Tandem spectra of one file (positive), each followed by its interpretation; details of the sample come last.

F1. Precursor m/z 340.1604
strong (>30%): 340.1598 [C13H26NO9+ (precursor)] 162.0761 [C6H12NO4+] 146.0814 [C6H12NO3+] 322.1500 [C13H24NO8+] 60.0452 [C2H6NO+] 308.1339
medium (5-30%): 84.0450 [C4H6NO+] 87.0446 [C4H7O2+] 72.0451 [C3H6NO+] 290.1237 [C12H20NO7+] 85.0290 [C4H5O2+] 296.0704 160.0967 [C7H14NO3+] 74.0606 [C3H8NO+]
Interpretation: C13H26NO9+; most likely C13H25NO9 as [M+H]+. No structure assigned. Confidence 0.93. Elutes at 0.9 min.
Structure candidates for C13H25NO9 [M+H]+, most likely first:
Camiglibose, COC1OC(CN2CC(O)C(O)C(O)C2CO)C(O)C(O)C1O, p=0.20
OCC1NC(CC2OC(CO)C(O)C(O)C2O)C(O)C(O)C1O, p=0.03
something else, p=0.77

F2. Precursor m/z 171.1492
strong (>30%): 89.0714 [C3H9N2O+] 171.1496 [C9H19N2O+ (precursor)] 72.0450 [C3H6NO+] 165.9769 111.0444
medium (5-30%): 88.9529 83.0861 [C6H11+] 106.9633 147.9453 69.0706 [C5H9+] 147.9680 55.0550 [C4H7+] 139.0391 97.0289
Interpretation: C9H19N2O+; most likely C9H18N2O as [M+H]+. No structure assigned. Confidence 0.92. Elutes at 0.1 min.

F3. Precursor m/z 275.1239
strong (>30%): 275.1251 [C11H19N2O6+ (precursor)]
medium (5-30%): 260.1003 [C10H16N2O6+•] 200.0793 [C8H12N2O4+•]
weak (<5%): 229.0817 [C9H13N2O5+] 227.1027 [C10H15N2O4+] 167.0818 [C8H11N2O2+] 213.0873 [C9H13N2O4+] 228.0759 239.1050 215.1038 [C9H15N2O4+] 201.0892 140.0715 [C7H10NO2+] 211.0731 126.0557 [C6H8NO2+]
Interpretation: C11H19N2O6+; most likely C11H18N2O6 as [M+H]+. No structure assigned. Likely class: Carboxylic acids and derivatives. Confidence 0.95. Elutes at 0.9 min.
Structure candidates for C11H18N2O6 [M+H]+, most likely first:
Palythine-serine, COC1=C(NC(CO)C(=O)O)CC(O)(CO)CC1=N, p=0.07
COC1=C(NCO)CC(O)(CO)CC1=NCC(=O)O (in silico), p=0.03
something else, p=0.90

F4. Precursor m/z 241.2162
strong (>30%): 69.0705 [C5H9+] 81.0703 [C6H9+] 241.2166 [C15H29O2+ (precursor)] 95.0862 [C7H11+] 83.0861 [C6H11+] 57.0706 [C4H9+] 97.1016 [C7H13+] 84.9602 109.1016 [C8H13+] 235.9640 55.0550 [C4H7+] 223.1100 181.0851 93.0705 [C7H9+]
Interpretation: Ion formula C15H29O2+; adduct and structure open. Confidence 1.00. Elutes at 0.5 min.

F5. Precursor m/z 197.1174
strong (>30%): 179.1067 [C11H15O2+] 197.1171 [C11H17O3+ (precursor)] 137.0598 [C8H9O2+] 135.1170 [C10H15+] 107.0859 [C8H11+] 133.1013 [C10H13+] 95.0860 [C7H11+]
medium (5-30%): 161.0962 [C11H13O+] 137.0962 [C9H13O+] 81.0704 [C6H9+] 109.0651 [C7H9O+] 123.0806 [C8H11O+] 109.1015 [C8H13+] 151.0755 [C9H11O2+]
Interpretation: C11H17O3+; most likely C11H16O3 as [M+H]+. No structure assigned. Confidence 0.97. Elutes at 0.3 min.
Structure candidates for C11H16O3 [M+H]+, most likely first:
Loliolide, CC1(C)CC(O)CC2(C)OC(=O)C=C12, p=0.30
something else, p=0.70

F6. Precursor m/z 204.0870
strong (>30%): 138.0550 [C7H8NO2+] 126.0551 [C6H8NO2+] 144.0656 [C6H10NO3+] 84.0449 [C4H6NO+]
medium (5-30%): 98.0604 [C5H8NO+] 96.0448 [C5H6NO+] 168.0656 [C8H10NO3+] 186.0761 [C8H12NO4+] 60.0451 [C2H6NO+] 97.0288 [C5H5O2+] 204.0858 [C8H14NO5+ (precursor)] 127.0390 [C6H7O3+]
weak (<5%): 85.0289 [C4H5O2+] 109.0287 [C6H5O2+]
Interpretation: Ion formula C8H14NO5+; adduct and structure open. Likely class: Organooxygen compounds. Possibly formed in the source. Confidence 1.00. Elutes at 0.9 min.

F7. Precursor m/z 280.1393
strong (>30%): 248.1130 [C10H18NO6+] 262.1288 [C11H20NO6+] 230.1026 [C10H16NO5+] 74.0607 [C3H8NO+] 212.0920 [C10H14NO4+] 134.0603 [C8H8NO+] 244.1179 [C11H18NO5+] 160.0970 [C7H14NO3+] 128.0708 [C6H10NO2+] 152.0706 [C8H10NO2+]
medium (5-30%): 85.0290 [C4H5O2+] 60.0452 [C2H6NO+] 126.0553 [C6H8NO2+] 84.0450 [C4H6NO+]
Interpretation: C11H22NO7+; most likely C11H21NO7 as [M+H]+. No structure assigned. Likely class: Organooxygen compounds. Confidence 0.92. Elutes at 1.0 min.

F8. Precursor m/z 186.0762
strong (>30%): 126.0552 [C6H8NO2+] 144.0657 [C6H10NO3+] 84.9603 186.0761 [C8H12NO4+ (precursor)]
medium (5-30%): 98.0603 [C5H8NO+] 84.0449 [C4H6NO+] 168.0648 60.0453 [C2H6NO+] 163.0024 154.0498 [C7H8NO3+] 135.0076 69.0704 [C5H9+] 140.0701 [C7H10NO2+] 126.0913
Interpretation: Ion formula C8H12NO4+; adduct and structure open. Confidence 0.99. Elutes at 0.4 min.

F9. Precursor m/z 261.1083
strong (>30%): 261.1084 [C10H17N2O6+ (precursor)]
medium (5-30%): 202.0950 246.0847 [C9H14N2O6+•]
weak (<5%): 213.0872 [C9H13N2O4+] 82.9455 167.0820 [C8H11N2O2+] 153.0661 [C7H9N2O2+] 80.9485 243.1377 156.9544 225.0876 [C10H13N2O4+] 126.0554 [C6H8NO2+] 215.1029 [C9H15N2O4+] 198.0634
Interpretation: C10H17N2O6+; most likely C10H16N2O6 as [M+H]+. No structure assigned. Likely class: Carboxylic acids and derivatives. Confidence 0.97. Elutes at 0.7 min.
Structure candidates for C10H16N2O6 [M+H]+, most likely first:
COC1=C(N)CC(O)(CO)C(O)C1=NCC(=O)O (in silico), p=0.12
COC1=C(N)C(O)C(O)(CO)CC1=NCC(=O)O (in silico), p=0.07
something else, p=0.81

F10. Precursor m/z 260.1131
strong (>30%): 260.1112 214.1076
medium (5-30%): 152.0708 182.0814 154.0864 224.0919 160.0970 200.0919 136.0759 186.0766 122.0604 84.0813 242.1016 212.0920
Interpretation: No confident match or formula. Elutes at 1.0 min.

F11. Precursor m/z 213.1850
strong (>30%): 69.0705 [C5H9+] 95.0860 [C7H11+] 84.9602 81.0704 [C6H9+] 213.1848 [C13H25O2+ (precursor)] 83.0861 [C6H11+] 107.0858 [C8H11+] 88.0761 121.1013 97.1016 [C7H13+] 93.0703 [C7H9+] 57.0707 [C4H9+] 153.0551 71.0498 [C4H7O+]
Interpretation: C13H25O2+; most likely C13H24O2 as [M+H]+. No structure assigned. Confidence 0.98. Elutes at 0.3 min.

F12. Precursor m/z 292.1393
strong (>30%): 292.1399 [C12H22NO7+ (precursor)] 116.0709 [C5H10NO2+] 274.1279
medium (5-30%): 74.0607 [C3H8NO+] 130.0865 [C6H12NO2+] 60.0452 [C2H6NO+] 98.0605 [C5H8NO+] 87.0446 [C4H7O2+] 84.0450 [C4H6NO+] 112.0760 [C6H10NO+] 242.1023 [C11H16NO5+] 146.0812 [C6H12NO3+] 126.0553 [C6H8NO2+] 139.0391 [C7H7O3+]
Interpretation: Ion formula C12H22NO7+; adduct and structure open. Confidence 0.99. Elutes at 1.0 min.

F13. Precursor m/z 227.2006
strong (>30%): 69.0705 [C5H9+] 227.2005 [C14H27O2+ (precursor)] 95.0859 [C7H11+] 81.0705 [C6H9+] 83.0861 [C6H11+] 167.0705 224.9277 109.1016 [C8H13+] 57.0707 [C4H9+] 97.1015 [C7H13+] 121.1013 [C9H13+] 93.0703 [C7H9+] 55.0551 [C4H7+] 135.1166
Interpretation: C14H27O2+; most likely C14H26O2 as [M+H]+. No structure assigned. Confidence 0.98. Elutes at 0.2 min.

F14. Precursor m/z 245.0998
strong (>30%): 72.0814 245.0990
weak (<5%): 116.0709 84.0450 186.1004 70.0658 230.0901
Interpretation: Unassigned. Elutes at 0.9 min.

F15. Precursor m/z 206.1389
strong (>30%): 206.1385 [C9H20NO4+ (precursor)]
medium (5-30%): 174.1126 [C8H16NO3+] 88.0762 [C4H10NO+] 132.1020 [C6H14NO2+] 188.1282 [C9H18NO3+] 112.0760 [C6H10NO+] 60.0815 [C3H10N+] 156.1021 [C8H14NO2+] 116.0709 [C5H10NO2+] 85.0289 [C4H5O2+] 99.0444 [C5H7O2+] 87.0446 [C4H7O2+]
weak (<5%): 98.0969 [C6H12N+] 101.0601 [C5H9O2+]
Interpretation: Ion formula C9H20NO4+; adduct and structure open. Confidence 1.00. Elutes at 0.7 min.

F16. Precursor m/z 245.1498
strong (>30%): 72.0814 [C4H10N+]
medium (5-30%): 245.1486 [C11H21N2O4+ (precursor)]
weak (<5%): 70.0658 [C4H8N+] 138.0551 116.0710 126.0550 84.0449 186.1000 230.0899 102.0553 168.0658 213.0372 98.0603 227.1023
Interpretation: Ion formula C11H21N2O4+; adduct and structure open. Confidence 0.98. Elutes at 1.0 min.

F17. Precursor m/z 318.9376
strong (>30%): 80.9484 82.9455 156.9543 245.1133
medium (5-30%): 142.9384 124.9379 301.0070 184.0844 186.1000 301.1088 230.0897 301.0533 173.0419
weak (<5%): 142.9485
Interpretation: No confident match or formula. Elutes at 0.7 min.

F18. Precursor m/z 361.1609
strong (>30%): 361.1604 [C15H25N2O8+ (precursor)]
medium (5-30%): 269.1132 [C12H17N2O5+] 328.1264 296.1001 346.1375 [C14H22N2O8+•]
weak (<5%): 268.1052 [C12H16N2O5+•] 244.1055 [C10H16N2O5+•] 184.0844 [C8H12N2O3+•] 315.1185 297.1077 293.1134 [C14H17N2O5+] 213.0862 331.1494 287.1228
Interpretation: C15H25N2O8+; most likely C15H24N2O8 as [M+H]+. No structure assigned. Likely class: Carboxylic acids and derivatives. Confidence 0.97. Elutes at 0.7 min.

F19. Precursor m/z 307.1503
strong (>30%): 307.1506 [C12H23N2O7+ (precursor)] 289.1394 [C12H21N2O6+]
medium (5-30%): 271.1290 [C12H19N2O5+] 253.1184 [C12H17N2O4+] 235.1078 [C12H15N2O3+] 194.0813 [C10H12NO3+] 193.0975 [C10H13N2O2+] 84.0450 [C4H6NO+] 152.0707 [C8H10NO2+] 134.0602 [C8H8NO+] 135.0442 [C8H7O2+] 60.0452 [C2H6NO+] 125.0712 [C6H9N2O+] 138.0551 [C7H8NO2+]
Interpretation: C12H23N2O7+; most likely C12H22N2O7 as [M+H]+. No structure assigned. Confidence 0.96. Elutes at 0.8 min.

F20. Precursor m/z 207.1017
strong (>30%): 207.1010 [C12H15O3+ (precursor)] 119.0857 [C9H11+] 161.0964 [C11H13O+] 147.0806 [C10H11O+] 147.1169 133.1015 [C10H13+] 95.0861 [C7H11+]
medium (5-30%): 105.0702 [C8H9+] 189.0906 [C12H13O2+] 189.1272 109.0650 [C7H9O+] 165.0910 [C10H13O2+] 179.1065 [C11H15O2+] 161.1326
Interpretation: Ion formula C12H15O3+; adduct and structure open. Confidence 1.00. Elutes at 0.5 min.

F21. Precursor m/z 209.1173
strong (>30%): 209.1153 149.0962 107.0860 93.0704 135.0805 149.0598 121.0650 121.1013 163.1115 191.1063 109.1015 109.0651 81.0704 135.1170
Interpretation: Unknown. Elutes at 0.3 min.

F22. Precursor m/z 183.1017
strong (>30%): 123.0807 [C8H11O+] 85.0289 [C4H5O2+] 183.1012 [C10H15O3+ (precursor)] 95.0860 [C7H11+] 123.0443 [C7H7O2+] 131.9744 137.0962 [C9H13O+] 165.0909 [C10H13O2+] 81.0704 [C6H9+] 95.0496 [C6H7O+] 109.0651 [C7H9O+] 137.0598 [C8H9O2+] 109.1015 [C8H13+] 113.9640
Interpretation: C10H15O3+; most likely C10H14O3 as [M+H]+. No structure assigned. Confidence 0.77. Elutes at 0.7 min.

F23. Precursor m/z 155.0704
strong (>30%): 109.0651 [C7H9O+] 155.0705 [C8H11O3+ (precursor)] 95.0496 [C6H7O+] 131.9744 81.0705 [C6H9+] 67.0549 [C5H7+] 109.1016 137.0599 [C8H9O2+] 95.0860 113.9640
medium (5-30%): 113.0600 [C6H9O2+] 72.9378 85.0653 [C5H9O+] 127.0756 [C7H11O2+]
Interpretation: Ion formula C8H11O3+; adduct and structure open. Confidence 0.99. Elutes at 0.6 min.

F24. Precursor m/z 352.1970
strong (>30%): 352.1973 [C15H30NO8+ (precursor)]
medium (5-30%): 174.1126 [C8H16NO3+] 60.0815 [C3H10N+] 115.0393 [C5H7O3+] 334.1868 [C15H28NO7+] 85.0290 [C4H5O2+] 86.0969 [C5H12N+] 88.0761 [C4H10NO+] 83.0496 [C5H7O+] 97.0288 [C5H5O2+]
weak (<5%): 74.0606 [C3H8NO+] 232.1541 [C11H22NO4+] 118.0866 [C5H12NO2+] 131.0705 [C6H11O3+]
Interpretation: Ion formula C15H30NO8+; adduct and structure open. Confidence 1.00. Elutes at 1.0 min.

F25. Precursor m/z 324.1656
strong (>30%): 130.0865 [C6H12NO2+] 324.1665 [C13H26NO8+ (precursor)] 292.1392 [C12H22NO7+] 306.1549 [C13H24NO7+] 146.0814 [C6H12NO3+] 116.0709 [C5H10NO2+]
medium (5-30%): 74.0607 [C3H8NO+] 274.1286 [C12H20NO6+] 160.0969 [C7H14NO3+] 87.0445 [C4H7O2+] 288.1447 [C13H22NO6+] 98.0605 [C5H8NO+] 118.0865 [C5H12NO2+] 112.0762 [C6H10NO+]
Interpretation: Ion formula C13H26NO8+; adduct and structure open. Likely class: Organooxygen compounds. Confidence 1.00. Elutes at 1.0 min.

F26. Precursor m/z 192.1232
strong (>30%): 192.1232 [C8H18NO4+ (precursor)] 160.0969 [C7H14NO3+] 74.0607 [C3H8NO+] 118.0865 [C5H12NO2+] 98.0605 [C5H8NO+] 88.0762 [C4H10NO+]
medium (5-30%): 102.0554 [C4H8NO2+] 174.1127 [C8H16NO3+] 142.0864 [C7H12NO2+] 132.1020 [C6H14NO2+] 86.0606 [C4H8NO+] 100.0762 [C5H10NO+] 104.1074 [C5H14NO+] 87.0445 [C4H7O2+]
Interpretation: Ion formula C8H18NO4+; adduct and structure open. Confidence 1.00. Elutes at 0.7 min.

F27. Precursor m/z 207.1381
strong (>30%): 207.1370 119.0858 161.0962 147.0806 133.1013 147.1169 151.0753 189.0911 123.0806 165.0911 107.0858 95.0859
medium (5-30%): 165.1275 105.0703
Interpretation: Not annotated. Elutes at 0.4 min.

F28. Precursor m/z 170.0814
strong (>30%): 128.0708 [C6H10NO2+] 111.0444 [C6H7O2+]
medium (5-30%): 83.0497 [C5H7O+] 110.0604 [C6H8NO+] 84.0449 [C4H6NO+] 86.0605 [C4H8NO+] 82.0657 [C5H8N+] 152.1069 92.0499 [C6H6N+] 152.0706 [C8H10NO2+] 98.0605 [C5H8NO+] 93.0577 60.0452 [C2H6NO+]
weak (<5%): 126.0552 [C6H8NO2+]
Interpretation: Ion formula C8H12NO3+; adduct and structure open. Confidence 1.00. Elutes at 1.0 min.

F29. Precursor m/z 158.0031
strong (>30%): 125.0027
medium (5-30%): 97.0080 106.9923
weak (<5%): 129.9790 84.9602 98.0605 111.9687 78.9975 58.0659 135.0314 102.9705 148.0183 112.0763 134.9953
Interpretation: No annotation. Elutes at 0.8 min.

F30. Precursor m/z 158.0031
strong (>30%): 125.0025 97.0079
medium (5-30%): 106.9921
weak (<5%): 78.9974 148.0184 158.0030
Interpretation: Not annotated. Elutes at 0.5 min.

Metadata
Source given for the study: dissolved organic matter
MS platform: Q Exactive Plus
Preparation in this study: Solid-phase extraction (PPL) of DOM; LC-MS/MS on Q Exactive Plus, positive mode, MS2 acquisition.
Material: dissolved organic matter, PPL extract
Data set: NIOZ data for DOM interlaboratory study
